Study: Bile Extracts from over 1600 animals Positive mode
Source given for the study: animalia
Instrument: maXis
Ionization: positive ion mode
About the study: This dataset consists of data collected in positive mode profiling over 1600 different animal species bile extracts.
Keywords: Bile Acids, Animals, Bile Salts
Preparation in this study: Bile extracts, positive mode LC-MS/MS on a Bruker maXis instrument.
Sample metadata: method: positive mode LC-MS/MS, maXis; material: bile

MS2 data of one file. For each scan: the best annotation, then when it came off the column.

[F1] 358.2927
109.101 4 C8H13+
114.056 25 C5H8NO2+
140.068 5
184.077 5
262.248 4
264.269 41 C18H34N+ loss of C2H6O4
265.271 10
266.279 11
276.267 26 C19H34N+ loss of CH6O4
294.278 20 C19H36NO+ loss of CH2O2 + H2O
310.271 100 C19H36NO2+ loss of CH4O2
311.277 21
312.282 6
320.295 7
322.272 44 C20H36NO2+ loss of 2 H2O
323.278 9
340.282 30 C20H38NO3+ loss of H2O
341.286 9
ID: Composition C20H40NO4+; not identified further. Elutes at 5.6 min.

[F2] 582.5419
254.282 35 C17H36N+
255.281 5
488.517 30 C34H66N+ loss of C2H6O4
489.520 10
490.529 6 C34H68N+ loss of C2H4O4
500.517 16 C35H66N+ loss of CH6O4
501.511 7
518.526 30 C35H68NO+ loss of CH2O2 + H2O
519.531 11
534.521 75 C35H68NO2+ loss of CH4O2
535.528 28
536.535 6 C35H70NO2+ loss of CH2O2
546.522 45 C36H68NO2+ loss of 2 H2O
547.525 16
564.424 5
564.531 100 C36H70NO3+ loss of H2O
565.534 37
566.538 8
ID: C36H72NO4+; most likely C36H71NO4 as [M+H]+. No structure assigned. Elutes at 8.6 min.
Candidates for C36H71NO4 [M+H]+, with the chance of each: CCCCCCCCCCCCCC=CC(O)C(CO)NC(CCCCCCCCCCCCCCCC)C(=O)O (in silico) (0.13); something else (0.87)

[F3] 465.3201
145.103 19
157.099 9 C12H13+
159.117 19 C12H15+
171.114 14 C13H15+
187.147 10 C14H19+
199.140 10
213.162 41 C16H21+
225.166 13 C17H21+
227.175 9
241.193 10 C18H25+
253.194 32 C19H25+
255.212 11 C19H27+
281.223 10
283.163 10
393.274 50 C27H37O2+ loss of H8O4
394.271 13
411.289 100 C27H39O3+ loss of 3 H2O
412.289 25
ID: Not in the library, but it fragments like Varanic acid (CC(CCC(O)C(C)C(=O)O)C1CCC2C3C(O)CC4CC(O)CCC4(C)C3CC(O)C12C) offset by -2.0157 = -H2. So [M+H]+ of C27H44O6. Probably two fewer hydrogens (one more ring or double bond); the site is not known. Treat the relationship as a lead only. Elutes at 5.0 min.

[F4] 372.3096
108.082 8 C7H10N+
110.094 8
128.070 12 C6H10NO2+
184.077 17
262.252 8 C18H32N+
278.230 7 C14H32NO4+ loss of C7H10
278.287 55 C19H36N+ loss of C2H6O4
279.288 15
280.298 14 C19H38N+ loss of C2H4O4
290.280 48 C20H36N+ loss of CH6O4
308.291 34 C20H38NO+ loss of CH2O2 + H2O
309.282 7
324.287 100 C20H38NO2+ loss of CH4O2
325.294 17
335.216 13
336.287 53 C21H38NO2+ loss of 2 H2O
354.296 66 C21H40NO3+ loss of H2O
355.306 10
ID: Composition C21H42NO4+; not identified further. Elutes at 5.7 min.

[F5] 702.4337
124.996 5
129.105 6
146.981 18 C2H5NaO4P+
184.074 100
185.076 9
197.068 4
338.941 4
431.321 6 C22H49NaO4P+
517.370 8
518.389 6
519.230 4 C22H41NaO10P+
519.366 73
520.375 27
643.302 10
643.360 56 C31H57NaO10P+ loss of C3H9N
644.009 5
644.333 16
702.436 12 C34H66NNaO10P+ precursor
ID: Composition C34H66NNaO10P+; not identified further. Class: Glycerophospholipids. Elutes at 6.8 min.

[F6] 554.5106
135.108 3
158.967 8
200.956 3
216.920 3
219.213 4
226.945 4
252.268 36 C17H34N+
253.274 12
264.194 4
264.268 100 C18H34N+
265.229 7
265.270 24
282.233 7
282.275 16 C18H36NO+
283.276 3
300.296 6
536.474 3
551.601 3
ID: C34H68NO4+; most likely C34H67NO4 as [M+H]+. No structure assigned. Elutes at 9.1 min.

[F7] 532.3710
104.109 26
120.951 7
140.065 11
141.067 8
146.986 12
176.991 25 C3H7NaO5P+
184.072 100
185.075 8
195.004 79
308.003 6
339.259 8
339.296 32
340.293 8
393.334 8
441.229 9
459.265 6
473.300 84 C23H47NaO6P+ loss of C3H9N
474.305 47
ID: Composition C26H56NNaO6P+; not identified further. Class: Glycerophospholipids. Elutes at 6.6 min.

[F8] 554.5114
226.250 54
264.271 9
270.238 7
460.482 43 C32H62N+ loss of C2H6O4
461.489 18
462.496 12
472.482 22 C33H62N+ loss of CH6O4
473.490 11
490.496 36 C33H64NO+ loss of CH2O2 + H2O
491.499 14
506.490 87 C33H64NO2+ loss of CH4O2
507.495 39
508.501 9
518.493 39 C34H64NO2+ loss of 2 H2O
519.490 20
536.500 100 C34H66NO3+ loss of H2O
537.499 42
538.511 9
ID: C34H68NO4+; most likely C34H67NO4 as [M+H]+. No structure assigned. Class: Sphingolipids. Elutes at 8.1 min.
